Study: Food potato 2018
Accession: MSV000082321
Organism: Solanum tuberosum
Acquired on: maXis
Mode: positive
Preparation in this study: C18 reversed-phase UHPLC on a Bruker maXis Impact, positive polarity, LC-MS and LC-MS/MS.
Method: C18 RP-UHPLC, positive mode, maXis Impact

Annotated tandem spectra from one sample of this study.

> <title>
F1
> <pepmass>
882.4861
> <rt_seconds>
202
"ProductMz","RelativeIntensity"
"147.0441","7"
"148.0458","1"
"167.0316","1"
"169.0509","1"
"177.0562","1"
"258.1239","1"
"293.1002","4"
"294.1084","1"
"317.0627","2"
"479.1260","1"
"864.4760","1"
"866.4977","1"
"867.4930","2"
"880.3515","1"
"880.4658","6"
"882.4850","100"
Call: No confident match or formula.

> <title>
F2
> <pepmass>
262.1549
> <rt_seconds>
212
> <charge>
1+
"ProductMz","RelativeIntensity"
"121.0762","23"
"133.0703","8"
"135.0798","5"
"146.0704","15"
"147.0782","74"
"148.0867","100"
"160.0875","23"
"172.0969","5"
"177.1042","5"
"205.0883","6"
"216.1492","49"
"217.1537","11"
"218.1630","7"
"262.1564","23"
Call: Ion C14H20N3O2+, likely [M+H]+ of C14H19N3O2; structure open. Class: Carboxylic acids and derivatives.
Peak assignments: 262.1564 = C14H20N3O2+ precursor; 218.1630 = C13H20N3+ (loss of CO2); 216.1492 = C13H18N3+ (loss of CH2O2); 148.0867 = C8H10N3+; 146.0704 = C8H8N3+; 135.0798 = C9H11O+; 121.0762 = C7H9N2+

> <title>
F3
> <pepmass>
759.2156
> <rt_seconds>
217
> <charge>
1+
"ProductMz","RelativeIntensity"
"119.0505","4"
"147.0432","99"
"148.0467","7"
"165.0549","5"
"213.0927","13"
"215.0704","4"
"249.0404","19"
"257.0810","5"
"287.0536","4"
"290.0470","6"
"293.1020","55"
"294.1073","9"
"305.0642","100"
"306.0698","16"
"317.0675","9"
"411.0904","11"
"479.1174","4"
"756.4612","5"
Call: Level 3: related to the [M]+ ion of Petunidin 3-(4'''-p-coumarylrutinoside), COc1cc(-c2[o+]c3cc(O)cc(O)c3cc2OC2OC(COC3OC(C)C(OC(=O)C=Cc4ccc(O)cc4)C(O)C3O)C(O)C(O)C2O)cc(O)c1O, with -C (-12.0000 Da). That gives C36H39O18+. The link is tentative.
Peak assignments: 479.1174 = C22H23O12+; 317.0675 = C9H17O12+; 305.0642 = C15H13O7+; 293.1020 = C15H17O6+; 257.0810 = C15H13O4+; 215.0704 = C13H11O3+; 147.0432 = C9H7O2+

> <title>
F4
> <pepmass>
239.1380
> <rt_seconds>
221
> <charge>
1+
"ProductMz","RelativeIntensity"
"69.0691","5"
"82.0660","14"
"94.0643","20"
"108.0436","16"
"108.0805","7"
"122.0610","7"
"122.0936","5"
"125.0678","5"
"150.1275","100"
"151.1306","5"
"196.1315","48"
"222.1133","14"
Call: Ion C12H19N2O3+, likely [M+H]+ of C12H18N2O3; structure open. Class: Carboxylic acids and derivatives.
Peak assignments: 222.1133 = C12H16NO3+ (loss of NH3); 196.1315 = C11H18NO2+ (loss of HNCO); 150.1275 = C10H16N+ (loss of C2H3NO3); 108.0805 = C7H10N+; 108.0436 = C6H6NO+; 94.0643 = C6H8N+; 82.0660 = C5H8N+; 69.0691 = C5H9+

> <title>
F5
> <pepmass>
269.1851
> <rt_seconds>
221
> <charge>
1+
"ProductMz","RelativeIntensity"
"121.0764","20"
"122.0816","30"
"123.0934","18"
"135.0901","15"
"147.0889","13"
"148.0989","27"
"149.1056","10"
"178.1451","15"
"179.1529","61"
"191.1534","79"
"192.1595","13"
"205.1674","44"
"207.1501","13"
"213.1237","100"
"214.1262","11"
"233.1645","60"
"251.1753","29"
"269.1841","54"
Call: Ion C14H25N2O3+, likely [M+H]+ of C14H24N2O3; structure open. Class: Diazines.
Peak assignments: 269.1841 = C14H25N2O3+ precursor; 251.1753 = C14H23N2O2+ (loss of H2O); 233.1645 = C14H21N2O+ (loss of 2 H2O); 213.1237 = C10H17N2O3+ (loss of C4H8); 207.1501 = C12H19N2O+ (loss of C2H6O2); 205.1674 = C13H21N2+ (loss of CH2O2 + H2O); 191.1534 = C12H19N2+ (loss of C2H6O3); 179.1529 = C11H19N2+ (loss of C3H6O3); 149.1056 = C9H13N2+; 135.0901 = C8H11N2+; 122.0816 = C4H12NO3+; 121.0764 = C7H9N2+
